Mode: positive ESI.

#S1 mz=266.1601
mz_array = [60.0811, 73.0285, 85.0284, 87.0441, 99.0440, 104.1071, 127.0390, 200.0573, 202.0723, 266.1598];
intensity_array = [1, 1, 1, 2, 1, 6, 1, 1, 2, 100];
assignment = ["C3H10N+", "C3H5O2+", "C4H5O2+", "C4H7O2+", "C5H7O2+", "C5H14NO+", "C6H7O3+", "", "", "C11H24NO6+ precursor"]
Assignment: Ion C11H24NO6+, likely [M]+ of C11H24NO6; structure open. Likely class: Organooxygen compounds. Eluted at 480 s. CE 30.
Candidates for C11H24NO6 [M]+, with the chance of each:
C[N+](C)(C)CCOC1OC(CO)C(O)C(O)C1O 43%
C[N+](C)(C)CCOCC1OC(O)C(O)C(O)C1O 30%
something else 27%

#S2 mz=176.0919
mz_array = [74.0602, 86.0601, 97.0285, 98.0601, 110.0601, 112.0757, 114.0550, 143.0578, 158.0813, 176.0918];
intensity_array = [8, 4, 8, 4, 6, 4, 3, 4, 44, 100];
assignment = ["C3H8NO+", "C4H8NO+", "C5H5O2+", "C5H8NO+", "C6H8NO+", "C6H10NO+", "C5H8NO2+", "", "C7H12NO3+", "C7H14NO4+ precursor"]
Assignment: Ion formula C7H14NO4+; adduct and structure open. Eluted at 480 s. CE 30.

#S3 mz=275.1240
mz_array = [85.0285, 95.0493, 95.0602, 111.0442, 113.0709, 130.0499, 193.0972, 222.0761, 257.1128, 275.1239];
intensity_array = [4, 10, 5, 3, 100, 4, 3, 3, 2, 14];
assignment = ["", "C6H7O+", "C5H7N2+", "", "C5H9N2O+", "C5H8NO3+", "", "", "", "C11H19N2O6+ precursor"]
Assignment: Ion formula C11H19N2O6+; adduct and structure open. Likely class: Organooxygen compounds. Eluted at 481 s. CE 30.

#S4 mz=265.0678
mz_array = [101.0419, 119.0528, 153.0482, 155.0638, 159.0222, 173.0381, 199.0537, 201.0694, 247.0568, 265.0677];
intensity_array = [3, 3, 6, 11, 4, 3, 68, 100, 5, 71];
assignment = ["", "", "C7H9N2S+", "C7H11N2S+", "", "", "C8H11N2O2S+", "C8H13N2O2S+", "C9H15N2O2S2+", "C9H17N2O3S2+ precursor"]
Assignment: Ion C9H17N2O3S2+, likely [M+H]+ of C9H16N2O3S2; structure open. Eluted at 480 s. CE 30.
Candidates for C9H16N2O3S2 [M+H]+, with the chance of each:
C[S+]([O-])CCCCNC1=NC(C(=O)O)CS1 (in silico) 16%
something else 84%

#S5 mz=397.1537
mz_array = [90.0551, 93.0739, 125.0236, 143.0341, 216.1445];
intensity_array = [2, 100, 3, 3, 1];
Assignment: No annotation. Eluted at 481 s. CE 30.

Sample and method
Source: Arabidopsis thaliana
MS platform: Thermo Q Exactive HF hybrid Orbitrap
Material: plant tissue
Method: HILIC amide, positive mode
Dataset: Arabidopsis Nit1 knockout metabolomics
Repository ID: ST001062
